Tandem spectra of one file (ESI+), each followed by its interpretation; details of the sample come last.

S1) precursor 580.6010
strong (>30%): 109.1010 [C8H13+] 312.3253 [C20H42NO+] 562.5880 [C38H76NO+ loss of H2O]
medium (5-30%): 95.0854 [C7H11+] 97.1010 [C7H13+] 123.1166 [C9H15+] 225.2200 [C15H29O+] 243.1734 257.2669 267.2681 [C18H35O+] 268.2993 [C18H38N+] 284.2939 [C18H38NO+] 285.2977 296.3294 [C20H42N+] 313.3284 323.3297 [C22H43O+] 534.5598 [C36H72NO+ loss of C2H6O] 550.5904 [C37H76NO+ loss of CH2O]
ID: C38H78NO2+; most likely C38H77NO2 as [M+H]+. No structure assigned. (p = 0.91). Elutes at 64.8 min.

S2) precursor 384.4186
strong (>30%): 338.3771 [C23H48N+ loss of C2H6O] 384.4186 [precursor]
medium (5-30%): 254.2835 [C17H36N+ loss of C8H18O] 256.2991 [C17H38N+ loss of C8H16O] 272.2941 [C17H38NO+ loss of C8H16]
weak (<5%): 103.0751 255.2913 340.3926
ID: Composition C25H54NO+; not identified further. Likely class: Organonitrogen compounds. (p = 0.96). Elutes at 64.9 min.

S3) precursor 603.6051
strong (>30%): 95.0853 [C7H11+] 97.1009 [C7H13+] 109.1009 [C8H13+] 111.1166 [C8H15+] 123.1165 [C9H15+] 137.1319 [C10H17+] 151.1475 [C11H19+] 603.6019 [precursor]
medium (5-30%): 113.0593 [C6H9O2+] 121.1007 [C9H13+] 125.1319 [C9H17+] 135.1163 [C10H15+] 155.1062 [C9H15O2+] 165.1635 [C12H21+] 183.1374 [C11H19O2+] 265.2513 [C18H33O+] 266.2834 585.5961 [C41H77O+ loss of H2O]
ID: The ion is best explained as C41H79O2+. Elutes at 65.9 min.

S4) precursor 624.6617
strong (>30%): 624.6637 [precursor]
medium (5-30%): 300.3253 [C19H42NO+] 356.3879 [C23H50NO+]
weak (<5%): 97.1011 [C7H13+] 111.1166 [C8H15+] 267.2675 [C18H35O+] 268.2709 269.2738 296.3302 [C20H42N+] 312.3256 [C20H42NO+] 323.3302 [C22H43O+] 324.3336 325.3372 328.3566 [C21H46NO+] 352.3932 [C24H50N+] 368.3871 606.6532 [C41H84NO+ loss of H2O]
ID: Formula only (level 4): ion C41H86NO2+; adduct uncertain. Elutes at 66.0 min.

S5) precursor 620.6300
strong (>30%): 265.2518 [C18H33O+] 267.2675 [C18H35O+] 284.2943 [C18H38NO+] 298.3096 [C19H40NO+] 321.3144 [C22H41O+] 323.3296 [C22H43O+] 592.6377 [C40H82NO+ loss of CO] 602.6224 [C41H80NO+ loss of H2O]
medium (5-30%): 95.0855 [C7H11+] 97.1009 [C7H13+] 109.1009 [C8H13+] 111.1167 [C8H15+] 123.1165 [C9H15+] 284.3300 [C19H42N+] 312.3251 [C20H42NO+] 352.3595 354.3713 [C23H48NO+] 590.6213 [C40H80NO+ loss of CH2O]
ID: Level 4: C41H82NO2+. Elutes at 66.9 min.

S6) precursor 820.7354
strong (>30%): 521.4548 [C33H61O4+] 523.4703 [C33H63O4+] 547.4702 [C35H63O4+] 549.4857 [C35H65O4+] 575.5011 [C37H67O4+]
medium (5-30%): 95.0853 [C7H11+] 97.1009 [C7H13+] 109.1009 [C8H13+] 121.1007 [C9H13+] 123.1164 [C9H15+] 135.1164 [C10H15+] 211.2052 [C14H27O+] 219.2101 [C16H27+] 237.2206 [C16H29O+] 285.2423 [C17H33O3+] 311.2564 [C19H35O3+] 313.2726 [C19H37O3+] 577.5165 [C37H69O4+]
ID: [M+NH4]+ of TG 48:2, C51H94O6 (rule-based lipid annotation). Only the total of carbons and double bonds is known. Elutes at 70.2 min.

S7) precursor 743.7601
strong (>30%): 95.0854 [C7H11+] 97.1010 [C7H13+] 109.1010 [C8H13+] 113.0594 [C6H9O2+] 123.1165 [C9H15+] 137.1320 [C10H17+] 151.1477 [C11H19+]
medium (5-30%): 107.0852 [C8H11+] 109.0645 [C7H9O+] 111.1165 [C8H15+] 121.1010 [C9H13+] 123.0802 [C8H11O+] 135.1164 [C10H15+] 137.0958 [C9H13O+] 151.1114 [C10H15O+] 155.1062 [C9H15O2+] 163.1478 [C12H19+] 165.1634 [C12H21+]
ID: Ion C51H99O2+; neutral C51H98O2, RDBE 3; structure open. Elutes at 70.4 min.

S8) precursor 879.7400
strong (>30%): 95.0854 [C7H11+] 575.5018 597.4837 879.7397 [precursor]
medium (5-30%): 97.1010 [C7H13+] 109.1010 [C8H13+] 111.1167 [C8H15+] 121.1009 [C9H13+] 123.1167 [C9H15+] 135.1164 [C10H15+] 149.1320 [C11H17+] 237.2202 [C16H29O+] 265.2520 [C18H33O+] 603.5325 625.5159 664.6949 734.7725 767.6429
ID: Ion formula probably C55H100NaO6+. Elutes at 70.8 min.

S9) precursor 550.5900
strong (>30%): 550.5874 [precursor]
medium (5-30%): 282.3150 [C19H40N+] 296.3305 [C20H42N+]
weak (<5%): 95.0854 [C7H11+] 97.1011 [C7H13+] 109.1010 [C8H13+] 123.1167 [C9H15+] 254.2833 [C17H36N+] 268.2996 [C18H38N+] 283.3183 297.3338 298.3099 [C19H40NO+] 298.3460 [C20H44N+] 326.3423 520.5804 [C36H74N+ loss of CH2O] 521.5839 532.5803 [C37H74N+ loss of H2O] 533.5840
ID: Composition C37H76NO+; not identified further. (p = 0.93). Elutes at 71.0 min.

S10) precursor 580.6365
strong (>30%): 300.3252 [C19H42NO+] 580.6371 [precursor]
weak (<5%): 282.3152 296.3307 562.6273
ID: Composition C39H82NO+; not identified further. Likely class: Organonitrogen compounds. (p = 0.96). Elutes at 73.4 min.

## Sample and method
Organism or sample type: Homo sapiens
Instrument: LTQ Orbitrap Velos
Preparation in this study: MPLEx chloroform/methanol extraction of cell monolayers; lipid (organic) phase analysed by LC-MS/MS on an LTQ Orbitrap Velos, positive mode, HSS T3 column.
Time: 12 h
Material: primary human airway epithelial cells
Method: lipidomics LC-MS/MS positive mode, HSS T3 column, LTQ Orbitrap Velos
Treatment: icMERS-CoV infection
Data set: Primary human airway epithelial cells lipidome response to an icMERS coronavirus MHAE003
